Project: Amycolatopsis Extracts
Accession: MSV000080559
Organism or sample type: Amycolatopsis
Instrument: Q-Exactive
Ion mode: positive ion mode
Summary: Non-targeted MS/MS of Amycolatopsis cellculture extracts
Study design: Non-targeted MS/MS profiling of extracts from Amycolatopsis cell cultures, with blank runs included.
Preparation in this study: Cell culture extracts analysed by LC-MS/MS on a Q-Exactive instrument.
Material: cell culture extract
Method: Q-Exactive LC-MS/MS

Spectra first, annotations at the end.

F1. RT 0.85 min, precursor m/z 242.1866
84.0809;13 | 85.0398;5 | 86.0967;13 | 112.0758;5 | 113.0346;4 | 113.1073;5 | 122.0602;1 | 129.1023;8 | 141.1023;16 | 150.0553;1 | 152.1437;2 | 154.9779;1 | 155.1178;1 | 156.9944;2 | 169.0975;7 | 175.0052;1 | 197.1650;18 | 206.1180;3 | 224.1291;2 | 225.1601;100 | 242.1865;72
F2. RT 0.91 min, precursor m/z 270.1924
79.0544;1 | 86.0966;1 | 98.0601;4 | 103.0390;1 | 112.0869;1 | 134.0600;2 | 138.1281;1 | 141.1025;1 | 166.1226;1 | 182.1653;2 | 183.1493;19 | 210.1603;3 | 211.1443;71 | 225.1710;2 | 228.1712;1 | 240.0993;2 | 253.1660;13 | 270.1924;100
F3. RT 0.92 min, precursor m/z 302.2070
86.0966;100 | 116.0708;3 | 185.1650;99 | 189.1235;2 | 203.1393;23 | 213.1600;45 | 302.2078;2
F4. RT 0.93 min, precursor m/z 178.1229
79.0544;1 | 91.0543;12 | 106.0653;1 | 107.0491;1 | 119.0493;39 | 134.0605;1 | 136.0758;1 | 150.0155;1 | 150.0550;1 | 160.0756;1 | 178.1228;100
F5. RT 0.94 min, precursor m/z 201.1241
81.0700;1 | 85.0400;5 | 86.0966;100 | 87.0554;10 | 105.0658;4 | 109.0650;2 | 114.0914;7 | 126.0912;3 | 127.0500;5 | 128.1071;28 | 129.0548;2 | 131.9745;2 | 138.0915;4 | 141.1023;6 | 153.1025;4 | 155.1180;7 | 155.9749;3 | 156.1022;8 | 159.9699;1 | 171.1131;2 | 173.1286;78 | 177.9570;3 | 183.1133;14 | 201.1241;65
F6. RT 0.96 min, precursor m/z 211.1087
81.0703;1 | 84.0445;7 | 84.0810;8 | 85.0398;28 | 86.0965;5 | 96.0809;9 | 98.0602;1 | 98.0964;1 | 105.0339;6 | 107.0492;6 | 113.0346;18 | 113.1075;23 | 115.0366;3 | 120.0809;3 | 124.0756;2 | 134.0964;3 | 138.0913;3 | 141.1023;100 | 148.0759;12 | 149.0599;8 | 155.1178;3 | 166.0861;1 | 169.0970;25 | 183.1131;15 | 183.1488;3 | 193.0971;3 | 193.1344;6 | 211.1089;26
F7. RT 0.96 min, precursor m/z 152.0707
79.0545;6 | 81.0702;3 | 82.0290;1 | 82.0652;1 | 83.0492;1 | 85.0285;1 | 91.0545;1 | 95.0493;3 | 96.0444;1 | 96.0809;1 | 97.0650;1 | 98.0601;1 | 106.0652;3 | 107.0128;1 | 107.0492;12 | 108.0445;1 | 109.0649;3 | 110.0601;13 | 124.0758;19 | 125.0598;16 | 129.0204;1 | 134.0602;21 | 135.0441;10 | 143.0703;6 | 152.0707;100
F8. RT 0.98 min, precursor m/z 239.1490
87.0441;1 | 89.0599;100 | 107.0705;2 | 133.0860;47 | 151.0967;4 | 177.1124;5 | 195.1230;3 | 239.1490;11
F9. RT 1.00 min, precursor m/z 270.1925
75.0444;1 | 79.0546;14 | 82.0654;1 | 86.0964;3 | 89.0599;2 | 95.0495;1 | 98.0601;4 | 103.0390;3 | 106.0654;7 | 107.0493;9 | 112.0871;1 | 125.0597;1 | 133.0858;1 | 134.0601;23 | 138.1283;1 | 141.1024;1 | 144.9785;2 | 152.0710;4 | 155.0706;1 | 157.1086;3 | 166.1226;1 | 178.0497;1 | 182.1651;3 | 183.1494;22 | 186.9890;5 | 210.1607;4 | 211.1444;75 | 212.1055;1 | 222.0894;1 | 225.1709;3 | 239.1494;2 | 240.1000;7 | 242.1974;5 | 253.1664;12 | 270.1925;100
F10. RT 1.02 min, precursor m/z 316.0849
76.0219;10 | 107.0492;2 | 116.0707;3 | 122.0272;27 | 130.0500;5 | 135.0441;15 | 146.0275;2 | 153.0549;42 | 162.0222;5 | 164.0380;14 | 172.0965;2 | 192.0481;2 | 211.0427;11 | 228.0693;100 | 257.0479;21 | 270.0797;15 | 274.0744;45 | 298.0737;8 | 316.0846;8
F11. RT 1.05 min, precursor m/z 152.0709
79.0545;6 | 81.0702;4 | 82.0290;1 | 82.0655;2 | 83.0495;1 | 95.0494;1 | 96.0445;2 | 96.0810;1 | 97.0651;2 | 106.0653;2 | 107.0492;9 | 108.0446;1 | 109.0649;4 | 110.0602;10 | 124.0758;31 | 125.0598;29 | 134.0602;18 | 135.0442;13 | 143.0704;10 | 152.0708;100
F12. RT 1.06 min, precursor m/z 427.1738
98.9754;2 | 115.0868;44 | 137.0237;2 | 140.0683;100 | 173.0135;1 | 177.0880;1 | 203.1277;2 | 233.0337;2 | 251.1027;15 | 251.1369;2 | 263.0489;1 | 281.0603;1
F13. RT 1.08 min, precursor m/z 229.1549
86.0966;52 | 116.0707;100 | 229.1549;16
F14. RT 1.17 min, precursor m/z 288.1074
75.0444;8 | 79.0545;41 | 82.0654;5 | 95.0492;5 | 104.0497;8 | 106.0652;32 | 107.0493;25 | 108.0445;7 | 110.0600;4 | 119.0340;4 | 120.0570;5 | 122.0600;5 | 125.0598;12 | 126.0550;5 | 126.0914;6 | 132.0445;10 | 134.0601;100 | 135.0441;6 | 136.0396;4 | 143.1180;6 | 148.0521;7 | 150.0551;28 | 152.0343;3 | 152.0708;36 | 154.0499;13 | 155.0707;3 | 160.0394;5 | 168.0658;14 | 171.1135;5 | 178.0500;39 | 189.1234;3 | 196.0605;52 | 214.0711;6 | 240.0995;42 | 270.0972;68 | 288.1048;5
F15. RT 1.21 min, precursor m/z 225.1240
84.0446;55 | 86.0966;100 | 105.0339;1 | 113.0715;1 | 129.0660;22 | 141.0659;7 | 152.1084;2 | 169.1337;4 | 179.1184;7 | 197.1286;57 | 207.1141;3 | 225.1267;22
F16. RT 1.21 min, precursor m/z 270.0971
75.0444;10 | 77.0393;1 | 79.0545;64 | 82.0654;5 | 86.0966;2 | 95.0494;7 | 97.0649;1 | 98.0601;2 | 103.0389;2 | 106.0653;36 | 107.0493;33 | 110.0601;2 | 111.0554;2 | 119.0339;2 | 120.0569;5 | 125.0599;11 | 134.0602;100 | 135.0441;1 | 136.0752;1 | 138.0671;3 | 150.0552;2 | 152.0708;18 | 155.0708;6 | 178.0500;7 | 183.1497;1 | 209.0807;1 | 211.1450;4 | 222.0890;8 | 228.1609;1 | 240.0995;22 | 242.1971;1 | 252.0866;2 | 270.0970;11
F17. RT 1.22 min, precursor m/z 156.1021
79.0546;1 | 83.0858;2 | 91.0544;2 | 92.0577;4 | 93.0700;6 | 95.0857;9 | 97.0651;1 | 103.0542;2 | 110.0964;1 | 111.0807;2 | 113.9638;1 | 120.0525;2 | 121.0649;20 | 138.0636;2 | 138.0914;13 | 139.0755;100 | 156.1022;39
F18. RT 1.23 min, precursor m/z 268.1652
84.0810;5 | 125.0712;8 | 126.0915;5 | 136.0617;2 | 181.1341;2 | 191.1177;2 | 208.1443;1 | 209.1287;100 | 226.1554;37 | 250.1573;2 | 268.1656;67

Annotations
F1 (242.1866): Likely formula C12H23N3O2 ([M+H]+, ion C12H24N3O2+).
Peak assignments: 84.0809: C5H10N+ | 85.0398: C3H5N2O+ | 86.0967: C5H12N+ | 112.0758: C6H10NO+ | 113.0346: C4H5N2O2+ | 113.1073: C6H13N2+ | 129.1023: C6H13N2O+ | 141.1023: C7H13N2O+ | 169.0975: C8H13N2O2+ loss of C4H11N | 197.1650: C11H21N2O+ loss of CH3NO | 225.1601: C12H21N2O2+ loss of NH3 | 242.1865: precursor
Chance of each structure for C12H23N3O2 [M+H]+: 3-(4-aminobutyl)-6-(2-methylpropyl)piperazine-2,5-dione, CC(C)CC1NC(=O)C(CCCCN)NC1=O: 0.40 | 3-(4-aminobutyl)-6-[(2S)-butan-2-yl]piperazine-2,5-dione, CCC(C)C1NC(=O)C(CCCCN)NC1=O (in silico): 0.10 | not listed: 0.50
F2 (270.1924): Composition C12H24N5O2+; not identified further. Class: Carboxylic acids and derivatives.
Peak assignments: 98.0601: C5H8NO+ | 183.1493: C10H19N2O+ loss of C2H5N3O | 211.1443: C11H19N2O2+ loss of CH5N3 | 253.1660: C12H21N4O2+ loss of NH3 | 270.1924: precursor
F3 (302.2070): Likely formula C14H27N3O4 ([M+H]+, ion C14H28N3O4+). Class: Polypeptides.
Peak assignments: 86.0966: C5H12N+ | 185.1650: C10H21N2O+ | 203.1393: C9H19N2O3+ loss of C5H9NO | 213.1600: C11H21N2O2+ loss of C3H7NO2 | 302.2078: precursor
F4 (178.1229): Composition C11H16NO+; not identified further.
Peak assignments: 91.0543: C7H7+ loss of C4H9NO | 119.0493: C8H7O+ loss of C3H9N | 178.1228: precursor
F5 (201.1241): Likely formula C9H16N2O3 ([M+H]+, ion C9H17N2O3+). Class: Carboxylic acids and derivatives.
Peak assignments: 85.0400: C3H5N2O+ | 86.0966: C5H12N+ | 87.0554: C3H7N2O+ | 114.0914: C6H12NO+ loss of C3H5NO2 | 127.0500: C5H7N2O2+ loss of C4H10O | 128.1071: C7H14NO+ loss of C2H3NO2 | 138.0915: C8H12NO+ loss of CH5NO2 | 141.1023: C7H13N2O+ loss of C2H4O2 | 153.1025: C8H13N2O+ loss of CH4O2 | 155.1180: C8H15N2O+ loss of CH2O2 | 156.1022: C8H14NO2+ loss of CH3NO | 173.1286: C8H17N2O2+ loss of CO | 183.1133: C9H15N2O2+ loss of H2O | 201.1241: precursor
Chance of each structure for C9H16N2O3 [M+H]+: CC(C)CC1N=C(O)C(CO)N=C1O: 0.30 | Cyclo-(Ile-Ser), CCC(C)C1NC(=O)C(CO)NC1=O: 0.26 | not listed: 0.44
F6 (211.1087): Composition C10H15N2O3+; not identified further.
Peak assignments: 84.0445: C4H6NO+ | 84.0810: C5H10N+ | 85.0398: C3H5N2O+ | 86.0965: C5H12N+ | 96.0809: C6H10N+ | 105.0339: C7H5O+ | 107.0492: C7H7O+ | 113.0346: C4H5N2O2+ loss of C6H10O | 113.1075: C6H13N2+ loss of C4H2O3 | 141.1023: C7H13N2O+ loss of C3H2O2 | 148.0759: C9H10NO+ loss of CH5NO2 | 149.0599: C9H9O2+ loss of CH6N2O | 169.0970: C8H13N2O2+ loss of C2H2O | 183.1131: C9H15N2O2+ loss of CO | 211.1089: precursor
Chance of each structure for C10H14N2O3 [M+H]+: 1-acetyl-3-(2-methylpropylidene)piperazine-2,5-dione, CC(=O)N1CC(=O)NC(=CC(C)C)C1=O: 0.15 | not listed: 0.85
F7 (152.0707): Composition C8H10NO2+; not identified further.
Peak assignments: 79.0545: C6H7+ loss of C2H3NO2 | 81.0702: C6H9+ loss of C2HNO2 | 82.0290: C4H4NO+ loss of C4H6O | 82.0652: C5H8N+ loss of C3H2O2 | 91.0545: C7H7+ loss of CH3NO2 | 95.0493: C6H7O+ loss of C2H3NO | 96.0444: C5H6NO+ loss of C3H4O | 96.0809: C6H10N+ loss of C2O2 | 97.0650: C6H9O+ loss of C2HNO | 106.0652: C7H8N+ loss of CH2O2 | 107.0492: C7H7O+ loss of CH3NO | 109.0649: C7H9O+ loss of HNCO | 110.0601: C6H8NO+ loss of C2H2O | 124.0758: C7H10NO+ loss of CO | 125.0598: C7H9O2+ loss of HCN | 134.0602: C8H8NO+ loss of H2O | 135.0441: C8H7O2+ loss of NH3 | 152.0707: precursor
F8 (239.1490): Composition C10H23O6+; not identified further. Class: Organooxygen compounds. May be an in-source fragment.
Peak assignments: 89.0599: C4H9O2+ | 133.0860: C6H13O3+ | 177.1124: C8H17O4+ loss of C2H6O2 | 239.1490: precursor
F9 (270.1925): Best ion formula, uncertain: C12H24N5O2+. Class: Carboxylic acids and derivatives.
Peak assignments: 79.0546: C6H7+ | 98.0601: C5H8NO+ | 106.0654: C7H8N+ | 107.0493: C7H7O+ | 134.0601: C8H8NO+ | 152.0710: C8H10NO2+ | 183.1494: C10H19N2O+ loss of C2H5N3O | 210.1607: C11H20N3O+ loss of CH4N2O | 211.1444: C11H19N2O2+ loss of CH5N3 | 242.1974: C11H24N5O+ loss of CO | 253.1664: C12H21N4O2+ loss of NH3 | 270.1925: precursor
F10 (316.0849): Likely formula C13H17NO6S ([M+H]+, ion C13H18NO6S+). Class: Carboxylic acids and derivatives.
Peak assignments: 76.0219: C2H6NS+ | 122.0272: C3H8NO2S+ | 130.0500: C5H8NO3+ | 135.0441: C8H7O2+ | 153.0549: C8H9O3+ | 162.0222: C5H8NO3S+ | 164.0380: C5H10NO3S+ | 211.0427: C10H11O3S+ | 228.0693: C10H14NO3S+ loss of C3H4O3 | 257.0479: C11H13O5S+ loss of C2H5NO | 270.0797: C12H16NO4S+ loss of CH2O2 | 274.0744: C11H16NO5S+ loss of C2H2O | 298.0737: C13H16NO5S+ loss of H2O | 316.0846: precursor
F11 (152.0709): Composition C8H10NO2+; not identified further.
Peak assignments: 79.0545: C6H7+ loss of C2H3NO2 | 81.0702: C6H9+ loss of C2HNO2 | 82.0655: C5H8N+ loss of C3H2O2 | 96.0445: C5H6NO+ loss of C3H4O | 97.0651: C6H9O+ loss of C2HNO | 106.0653: C7H8N+ loss of CH2O2 | 107.0492: C7H7O+ loss of CH3NO | 109.0649: C7H9O+ loss of HNCO | 110.0602: C6H8NO+ loss of C2H2O | 124.0758: C7H10NO+ loss of CO | 125.0598: C7H9O2+ loss of HCN | 134.0602: C8H8NO+ loss of H2O | 135.0442: C8H7O2+ loss of NH3 | 152.0708: precursor
F12 (427.1738): No annotation.
F13 (229.1549): Likely formula C11H20N2O3 ([M+H]+, ion C11H21N2O3+). Class: Carboxylic acids and derivatives.
Peak assignments: 86.0966: C5H12N+ | 116.0707: C5H10NO2+ | 229.1549: precursor
Chance of each structure for C11H20N2O3 [M+H]+: H-Ile-Pro-OH, CCC(C)C(N)C(=O)N1CCCC1C(=O)O: 0.29 | Leucylproline, CC(C)CC(N)C(=O)N1CCCC1C(=O)O: 0.17 | not listed: 0.54
F14 (288.1074): Likely formula C12H17NO7 ([M+H]+, ion C12H18NO7+).
Peak assignments: 75.0444: C3H7O2+ | 79.0545: C6H7+ | 82.0654: C5H8N+ | 95.0492: C6H7O+ | 104.0497: C7H6N+ | 106.0652: C7H8N+ | 107.0493: C7H7O+ | 108.0445: C6H6NO+ | 122.0600: C7H8NO+ | 125.0598: C7H9O2+ | 126.0550: C6H8NO2+ | 126.0914: C7H12NO+ | 132.0445: C8H6NO+ | 134.0601: C8H8NO+ | 135.0441: C8H7O2+ | 136.0396: C7H6NO2+ | 150.0551: C8H8NO2+ | 152.0708: C8H10NO2+ | 154.0499: C7H8NO3+ | 160.0394: C9H6NO2+ | 168.0658: C8H10NO3+ | 178.0500: C9H8NO3+ | 196.0605: C9H10NO4+ loss of C3H8O3 | 214.0711: C9H12NO5+ loss of C3H6O2 | 270.0972: C12H16NO6+ loss of H2O | 288.1048: precursor
F15 (225.1240): Composition C11H17N2O3+; not identified further. Class: Carboxylic acids and derivatives.
Peak assignments: 84.0446: C4H6NO+ | 86.0966: C5H12N+ | 129.0660: C5H9N2O2+ loss of C6H8O | 141.0659: C6H9N2O2+ loss of C5H8O | 179.1184: C10H15N2O+ loss of CH2O2 | 197.1286: C10H17N2O2+ loss of CO
F16 (270.0971): Best ion formula, uncertain: C12H16NO6+.
Peak assignments: 75.0444: C3H7O2+ | 79.0545: C6H7+ | 82.0654: C5H8N+ | 95.0494: C6H7O+ | 106.0653: C7H8N+ | 107.0493: C7H7O+ | 125.0599: C7H9O2+ | 134.0602: C8H8NO+ | 152.0708: C8H10NO2+ | 155.0708: C8H11O3+ | 178.0500: C9H8NO3+ loss of C3H8O3 | 270.0970: precursor
F17 (156.1021): Composition C8H14NO2+; not identified further.
Peak assignments: 93.0700: C7H9+ loss of CH5NO2 | 95.0857: C7H11+ loss of CH3NO2 | 121.0649: C8H9O+ loss of H2O + NH3 | 138.0914: C8H12NO+ loss of H2O | 139.0755: C8H11O2+ loss of NH3 | 156.1022: precursor
F18 (268.1652): Likely formula C13H21N3O3 ([M+H]+, ion C13H22N3O3+). Class: Carboxylic acids and derivatives.
Peak assignments: 84.0810: C5H10N+ | 125.0712: C6H9N2O+ | 126.0915: C7H12NO+ | 209.1287: C11H17N2O2+ loss of C2H5NO | 226.1554: C11H20N3O2+ loss of C2H2O | 268.1656: precursor
Chance of each structure for C13H21N3O3 [M+H]+: CC(=O)NCCCCC1NC(=O)C2CCCN2C1=O (in silico): 0.21 | not listed: 0.79
